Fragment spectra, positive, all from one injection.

{"title": "S1", "parentMz": 160.1347, "chargeState": "1+", "productMz": [160.1351,101.0604,83.0494,156.9762,70.0649,102.0630,138.9637,84.0802,80.0478,85.0137,102.0907], "height": [100,64,43,6,5,4,4,3,3,3,3], "label": ["precursor","C5H9O2+","C5H7O+","","C4H8N+","","","C5H10N+","","","C5H12NO+"]}
-> The ion is C8H18NO2+. Retention 0.3 min.

{"title": "S2", "parentMz": 182.0826, "chargeState": "1+", "productMz": [91.0540,136.0764,119.0496,123.0440,95.0493,107.0490,118.0651,92.0556,147.0432,96.0458,117.0711,137.0770,174.9857,138.0569,120.0528,180.1012,156.9768,148.0397,124.0470,145.0664,103.0534,121.0627,110.0608,165.0576,109.0759,84.0821,164.0704,115.0532,109.0564,166.0514,80.0495,151.0663,182.0799,108.0527,135.0875,148.9627], "height": [100,72,51,50,36,19,11,8,8,6,6,5,5,5,5,5,5,5,5,4,4,4,4,3,3,3,3,3,3,3,3,2,2,2,2,2], "label": ["C7H7+","C8H10NO+","C8H7O+","C7H7O2+","C6H7O+","C7H7O+","C8H8N+","","","","","","","","","","","","","","C8H7+","","","","","","","","","","","","","","",""]}
-> C9H11NO3, [M+H]+: Tyrosine or an isomer (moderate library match). NC(Cc1ccc(O)cc1)C(=O)O. Class: Organic acids and derivatives > Carboxylic acids and derivatives. Retention 0.3 min.

{"title": "S3", "parentMz": 146.1187, "chargeState": "1+", "productMz": [84.0809,84.0448,113.0303,91.0535,79.0549,98.0957,112.0214], "height": [100,59,23,7,6,6,5], "label": ["C5H10N+","C4H6NO+","","","C6H7+","C6H12N+",""]}
-> The ion is C7H16NO2+. Retention 0.3 min.

{"title": "S4", "parentMz": 210.1145, "chargeState": "1+", "productMz": [110.0602,162.0555,120.0810,144.0448,126.0553,210.1131,101.0605,134.0602,109.0773,164.0757,164.1078,84.0814,194.0826,112.0401,116.0487,146.0614,149.1086,120.0430,208.0993,166.0893,150.0545,118.0645,166.0539,91.0548,103.0546,108.0461,148.0408,166.0346,133.0781,136.0762,108.0821,121.0923,163.0990,147.0933,191.1238,193.1350], "height": [100,54,24,23,23,14,12,11,11,10,9,8,8,8,8,8,8,7,7,7,7,7,7,7,7,7,7,6,6,6,6,6,6,6,6,6], "label": ["C6H8NO+","C9H8NO2+","C8H10N+","C9H6NO+","C6H8NO2+","precursor","C5H9O2+","C8H8NO+","","","C10H14NO+","C5H10N+","C10H12NO3+","C5H6NO2+","C8H6N+","C9H8NO+","","","","","C8H8NO2+","C8H8N+","","C7H7+","C8H7+","C6H6NO+","C8H6NO2+","","","C8H10NO+","C7H10N+","","","","",""]}
-> C11H16NO3+; most likely C11H15NO3 as [M+H]+. No structure assigned. Retention 0.5 min.

{"title": "S5", "parentMz": 226.1090, "chargeState": "1+", "productMz": [126.0557,226.1092,127.0398,208.0974,108.0452,101.0598,180.1026,82.0654,125.0714,190.0979,207.1146,125.0480], "height": [100,33,18,5,4,3,3,2,2,2,2,2], "label": ["C6H8NO2+","precursor","C6H7O3+","C11H14NO3+","","","","","","","",""]}
-> C11H16NO4+; most likely C11H15NO4 as [M+H]+. No structure assigned. Retention 0.6 min.
Candidates for C11H15NO4 [M+H]+, with the chance of each: 5-(3-hydroxy-2-methyl-4-oxo-1-pyridinyl)pentanoic acid, Cc1c(O)c(=O)ccn1CCCCC(=O)O: 0.22; none of these: 0.78

{"title": "S6", "parentMz": 205.0986, "chargeState": "1+", "productMz": [118.0654,146.0609,143.0736,144.0812,132.0815,142.0662,115.0545,130.0666,170.0610,159.0933,162.0569,117.0591,188.0712,144.0456,147.0639,91.0540,119.0689,145.0848,155.0609,116.0549,160.0767,103.0540,133.0830,86.0959,131.0710,171.0646], "height": [100,89,53,46,31,24,20,18,17,16,14,13,12,8,8,8,6,5,4,4,3,3,3,2,2,2], "label": ["C8H8N+","C9H8NO+","","C10H10N+","C9H10N+","C10H8N+","C9H7+","C9H8N+ indolylmethyl (quinolinium)","C11H8NO+","C10H11N2+ tryptophan immonium","","","C11H10NO2+","","","C7H7+","","","","","","","","","",""]}
-> C11H12N2O2, seen as [M+H]+. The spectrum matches Tryptophan, NC(Cc1c[nH]c2ccccc12)C(=O)O (MSI level 2). Compound class: Organoheterocyclic compounds / Indoles and derivatives. Retention 0.7 min.

{"title": "S7", "parentMz": 223.1095, "chargeState": "1+", "productMz": [126.0554,120.0819,127.0402,161.1088,103.0551,101.0594,123.0935,207.1159,166.0859,83.0496,80.0493,124.0753,122.0992,125.0727,131.0499,147.0957,121.0848,160.1017,177.1028,180.1042,167.0880,79.0529,221.1314,106.0644,162.1155,110.0617,134.0631,146.0644,142.0670,117.0568,119.0759,82.0652,136.0730,223.1098], "height": [100,76,15,13,12,9,7,7,6,5,4,4,4,4,4,3,3,3,3,3,3,3,3,3,3,2,2,2,2,2,2,2,2,2], "label": ["C6H8NO2+","C8H10N+","C6H7O3+","C10H13N2+","C8H7+","C5H9O2+","C7H11N2+","","C9H12NO2+","C5H7O+","C5H6N+","C7H10NO+","","","","","","","","","","","","","","","","","","","","","","precursor"]}
-> The ion is C11H15N2O3+. Retention 0.8 min.

{"title": "S8", "parentMz": 205.0990, "chargeState": "1+", "productMz": [146.0607,118.0660,144.0818,143.0736,132.0825,142.0661,130.0669,170.0607,115.0544,188.0728,159.0930,117.0620,162.0579,86.0957,91.0539,132.0455,119.0697,103.0537,144.0467,147.0647,155.0618,160.0755,133.0883,145.0838,171.0650,131.0733,120.0778,178.0544], "height": [100,98,77,77,37,29,27,26,20,20,16,15,14,13,11,11,8,8,7,7,6,6,5,4,4,4,3,3], "label": ["C9H8NO+","C8H8N+","C10H10N+","","C9H10N+","C10H8N+","C9H8N+ indolylmethyl (quinolinium)","C11H8NO+","C9H7+","C11H10NO2+","C10H11N2+ tryptophan immonium","","","","C7H7+","","","","","","","","","","","","",""]}
-> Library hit: Tryptophan; C11H12N2O2; [M+H]+; NC(Cc1c[nH]c2ccccc12)C(=O)O. Retention 1.1 min.

{"title": "S9", "parentMz": 265.1560, "chargeState": "1+", "productMz": [120.0816,122.0722,103.0542,265.1567,165.1033,86.0958,144.0494,129.1008,121.0838,104.0541,145.0783,110.0711,84.0804,96.0425,147.0943,163.0902,220.1322,207.1139,263.1394,221.1304], "height": [100,14,10,9,7,5,5,4,4,3,3,3,3,3,2,2,2,2,2,2], "label": ["C8H10N+","","C8H7+","precursor","C9H13N2O+","C5H12N+","","","","","","","","","","","","","",""]}
-> C14H21N2O3+; most likely C14H20N2O3 as [M+H]+. No structure assigned. Retention 1.3 min.
Candidates for C14H20N2O3 [M+H]+, with the chance of each: Phenylalanylvaline, CC(C)C(NC(=O)C(N)Cc1ccccc1)C(=O)O: 0.17; Valylphenylalanine, CC(C)C(N)C(=O)NC(Cc1ccccc1)C(=O)O: 0.04; none of these: 0.79

{"title": "S10", "parentMz": 205.0979, "chargeState": "1+", "productMz": [118.0655,146.0617,144.0817,143.0738,132.0808,115.0551,130.0656,170.0603,188.0712,142.0663,91.0546,159.0944,162.0589,117.0603,132.0443,160.0775,144.0452,116.0591,131.0681,155.0618,119.0718,156.9770,145.0858], "height": [100,92,69,51,38,29,28,26,25,24,22,18,17,15,13,8,7,6,6,6,5,5,5], "label": ["C8H8N+","C9H8NO+","C10H10N+","","C9H10N+","C9H7+","C9H8N+ indolylmethyl (quinolinium)","C11H8NO+","C11H10NO2+","C10H8N+","C7H7+","","","","","","","","","","","",""]}
-> Tryptophan, C11H12N2O2, [M+H]+, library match (level 2). SMILES NC(Cc1c[nH]c2ccccc12)C(=O)O. Retention 1.3 min.

{"title": "S11", "parentMz": 205.0987, "chargeState": "1+", "productMz": [118.0660,146.0612,132.0815,144.0808,143.0734,162.0554,130.0650,142.0656,159.0939,116.0524,115.0550,170.0592,117.0576,119.0701,188.0738,148.0423,144.0441,91.0530,134.0623,145.0835,120.0822,131.0687,108.0671,155.0603], "height": [100,85,50,39,38,38,31,29,29,20,16,14,14,12,12,11,8,7,5,5,5,5,4,4], "label": ["C8H8N+","C9H8NO+","C9H10N+","C10H10N+","","","C9H8N+ indolylmethyl (quinolinium)","C10H8N+","C10H11N2+ tryptophan immonium","","C9H7+","","","","","","","","","","","","",""]}
-> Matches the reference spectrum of Tryptophan. Formula C11H12N2O2, ion [M+H]+, structure NC(Cc1c[nH]c2ccccc12)C(=O)O. Regioisomers cannot be ruled out by MS2. Retention 1.4 min.

{"title": "S12", "parentMz": 208.0620, "chargeState": "1+", "productMz": [162.0565,144.0447,134.0602,116.0497,163.0601,96.0451,148.0401,135.0638,119.0681,91.0538,89.0396,144.0784,145.0468,117.0538,107.0494,106.0667], "height": [100,26,23,19,9,7,6,4,3,3,2,2,2,2,2,2], "label": ["C9H8NO2+","C9H6NO+","C8H8NO+","C8H6N+","","C5H6NO+","C8H6NO2+","","","","","","","","",""]}
-> C10H10NO4+; most likely C10H9NO4 as [M+H]+. No structure assigned. Class: Indoles and derivatives. Retention 1.4 min.
Candidates for C10H9NO4 [M+H]+, with the chance of each: 2-(7-hydroxy-2-oxo-1,3-dihydroindol-3-yl)acetic acid, O=C(O)CC1C(=O)Nc2c(O)cccc21: 0.14; 2-(6-hydroxy-2-oxo-1,3-dihydroindol-3-yl)acetic acid, O=C(O)CC1C(=O)Nc2cc(O)ccc21: 0.05; 2-(5-hydroxy-2-oxo-1,3-dihydroindol-3-yl)acetic acid, O=C(O)CC1C(=O)Nc2ccc(O)cc21 (in silico): 0.03; none of these: 0.78

{"title": "S13", "parentMz": 231.1144, "chargeState": "1+", "productMz": [158.0977,143.0741,168.0822,130.0665,157.0892,156.0811,154.0668,159.1002,144.0807,146.0608,86.0968,116.0702,118.0654,188.0690,169.0873,167.0746,117.0703,70.0641,214.0891,170.0602,115.0549,72.0801,160.1060,133.0755], "height": [100,45,36,15,15,14,12,12,12,9,6,5,5,5,5,3,3,3,3,3,3,3,3,2], "label": ["C11H12N+","","C12H10N+","C9H8N+ indolylmethyl (quinolinium)","","C11H10N+","C11H8N+","","C10H10N+","C9H8NO+","","","C8H8N+","","","","C9H9+","","C13H12NO2+","","","","",""]}
-> Level 2: Tetrahydroharman-3-carboxylic acid | C13H14N2O2 | [M+H]+ | CC1NC(C(=O)O)Cc2c1[nH]c1ccccc21. Class: Harmala alkaloids. Retention 1.6 min.

{"title": "S14", "parentMz": 265.1568, "chargeState": "1+", "productMz": [120.0817,122.0717,121.0828,103.0551,144.0482,220.1349,110.0714,91.0556,177.0676,221.1274,145.0284,129.1043,163.1196,161.1118,86.0956,146.0643,104.0542,167.0808,134.0985,136.1114,222.0590,203.0490,149.0631,96.0433,135.0938,156.0989], "height": [100,26,12,11,11,6,5,5,5,5,5,4,4,4,4,4,4,4,4,3,3,3,3,3,3,3], "label": ["C8H10N+","","","C8H7+","","C13H18NO2+","","C7H7+","C9H9N2O2+","","C9H5O2+","C6H13N2O+","","","","","","","","","","","","","",""]}
-> C14H21N2O3+; most likely C14H20N2O3 as [M+H]+. No structure assigned. Class: Carboxylic acids and derivatives. Retention 1.7 min.
Candidates for C14H20N2O3 [M+H]+, with the chance of each: Phenylalanylvaline, CC(C)C(NC(=O)C(N)Cc1ccccc1)C(=O)O: 0.17; Valylphenylalanine, CC(C)C(N)C(=O)NC(Cc1ccccc1)C(=O)O: 0.04; none of these: 0.79

{"title": "S15", "parentMz": 318.2035, "chargeState": "1+", "productMz": [159.1140,277.1317,86.0967,173.1308,72.0797,261.1350,160.1178,259.1169,171.1510,116.0710,231.0780,302.1302,284.1145,84.0780,123.1158,150.0554,129.1051,187.0968,278.1336,102.0928,123.0448,171.0824,166.0952,233.1517,301.1199,110.0741,303.1427,144.0818,203.0934,118.0893,201.1065,70.0638,178.0910,136.0767,190.0874,186.1355], "height": [100,61,53,49,34,26,25,23,17,17,15,13,11,10,10,10,9,9,9,9,8,8,8,8,7,7,7,7,7,7,7,7,7,7,7,6], "label": ["C7H15N2O2+","","C5H12N+","C8H17N2O2+","C4H10N+","","","","C9H19N2O+","C5H10NO2+","","","","","","C8H8NO2+","","C9H15O4+","","C5H12NO+","C7H7O2+","C12H11O+","","C10H21N2O4+","","","","C10H10N+","C9H15O5+","","","","","C8H10NO+","C11H12NO2+",""]}
-> C14H28N3O5+; most likely C14H27N3O5 as [M+H]+. No structure assigned. Retention 2.0 min.
Candidates for C14H27N3O5 [M+H]+, with the chance of each: Ser-Val-Leu, CC(C)CC(NC(=O)C(NC(=O)C(N)CO)C(C)C)C(=O)O: 0.08; Ser-Val-Ile, CCC(C)C(NC(=O)C(NC(=O)C(N)CO)C(C)C)C(=O)O: 0.05; Ser-Leu-Val, CC(C)CC(NC(=O)C(N)CO)C(=O)NC(C(=O)O)C(C)C: 0.03; none of these: 0.84

{"title": "S16", "parentMz": 318.2037, "chargeState": "1+", "productMz": [159.1141,86.0966,72.0808,277.1283,114.0920,173.1299,116.0706,261.1381,84.0814,110.0718,219.1145,136.0780,143.1195,129.1011,184.0435,120.0789,161.1098,260.1288,259.1183,187.1281,231.0808,128.1055,132.1041,87.0553,102.0912,123.1168,278.1400,302.1244,203.0858,206.0868,209.1370,227.0853,197.1073,203.1207,142.0894,147.0753], "height": [100,22,20,17,14,13,12,9,8,8,7,7,6,6,6,6,5,5,5,4,4,4,4,4,4,4,4,4,3,3,3,3,3,3,3,3], "label": ["C7H15N2O2+","C5H12N+","C4H10N+","","C6H12NO+","C8H17N2O2+","C5H10NO2+","","C5H10N+","C5H8N3+","C12H15N2O2+","C8H10NO+","C7H15N2O+","","","","C10H13N2+","","","","","","","","","","","","","","","","","","",""]}
-> C14H28N3O5+; most likely C14H27N3O5 as [M+H]+. No structure assigned. Class: Carboxylic acids and derivatives. Retention 2.1 min.
Candidates for C14H27N3O5 [M+H]+, with the chance of each: Ser-Val-Leu, CC(C)CC(NC(=O)C(NC(=O)C(N)CO)C(C)C)C(=O)O: 0.08; Ser-Val-Ile, CCC(C)C(NC(=O)C(NC(=O)C(N)CO)C(C)C)C(=O)O: 0.05; Ser-Leu-Val, CC(C)CC(NC(=O)C(N)CO)C(=O)NC(C(=O)O)C(C)C: 0.03; none of these: 0.84

{"title": "S17", "parentMz": 345.2141, "chargeState": "1+", "productMz": [141.1029,86.0961,155.1190,186.1250,343.1900,200.1410,127.0881,183.1153,169.0986,152.0727,132.1036,84.0810,72.0813,241.1557,87.0554,215.1412,124.0773,98.0248,138.0912,129.1035,231.1731,166.0876,110.0697,110.0238,237.0598,96.0810,70.0634,156.0819,201.1228,184.0974,116.0713,113.1069,187.1324,118.0855,244.0998,269.1595], "height": [100,73,60,53,50,47,38,31,25,22,22,20,16,15,14,14,14,14,14,13,13,12,12,11,10,10,10,9,9,9,9,8,8,8,8,8], "label": ["C7H13N2O+","C5H12N+","C8H15N2O+","C8H16N3O2+","","C9H18N3O2+","C6H11N2O+","C9H15N2O2+","C8H13N2O2+","C8H10NO2+","C6H14NO2+","C5H10N+","C4H10N+","C12H21N2O3+","C3H7N2O+","C10H19N2O3+","C7H10NO+","C4H4NO2+","C8H12NO+","C6H13N2O+","C11H23N2O3+","C9H12NO2+","","C5H4NO2+","","C6H10N+","","C11H10N+","C9H17N2O3+","C9H14NO3+","C5H10NO2+","C6H13N2+","","","",""]}
-> C15H29N4O5+; most likely C15H28N4O5 as [M+H]+. No structure assigned. Retention 2.3 min.
Candidates for C15H28N4O5 [M+H]+, with the chance of each: Asn-Val-Leu, CC(C)CC(NC(=O)C(NC(=O)C(N)CC(N)=O)C(C)C)C(=O)O: 0.19; Asn-Val-Ile, CCC(C)C(NC(=O)C(NC(=O)C(N)CC(N)=O)C(C)C)C(=O)O: 0.05; none of these: 0.76

{"title": "S18", "parentMz": 345.2140, "chargeState": "1+", "productMz": [141.1033,86.0971,343.1899,200.1396,186.1246,155.1192,183.1158,127.0870,72.0805,129.1025,169.0990,201.1271,84.0808,241.1587,215.1402,138.0920,152.0721,214.1435,297.1854,213.0926,110.0704,157.0613,87.1003,237.0608,211.0885,116.0707,130.0667,87.0549,113.1087,118.0873,124.0766,156.1009,166.0831,84.0452,283.1056,311.1623], "height": [100,73,71,71,54,52,34,26,25,24,24,20,19,18,18,15,14,13,12,12,12,12,11,11,11,10,10,10,10,9,9,9,9,9,9,9], "label": ["C7H13N2O+","C5H12N+","","C9H18N3O2+","C8H16N3O2+","C8H15N2O+","C9H15N2O2+","C6H11N2O+","C4H10N+","C6H13N2O+","C8H13N2O2+","","C5H10N+","","C10H19N2O3+","C8H12NO+","C8H10NO2+","","","","C5H8N3+","C6H9N2O3+","","","","C5H10NO2+","C9H8N+","C3H7N2O+","C6H13N2+","C5H12NO2+","C7H10NO+","","C4H12N3O4+","C4H6NO+","",""]}
-> C15H29N4O5+; most likely C15H28N4O5 as [M+H]+. No structure assigned. Retention 2.3 min.
Candidates for C15H28N4O5 [M+H]+, with the chance of each: Asn-Leu-Val, CC(C)CC(NC(=O)C(N)CC(N)=O)C(=O)NC(C(=O)O)C(C)C: 0.07; Asn-Ile-Val, CCC(C)C(NC(=O)C(N)CC(N)=O)C(=O)NC(C(=O)O)C(C)C: 0.06; none of these: 0.87

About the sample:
Sample origin: Homo sapiens
MS platform: maXis
Method: positive polarity, maXis Q-TOF
Material: homogenized human fecal material
Title: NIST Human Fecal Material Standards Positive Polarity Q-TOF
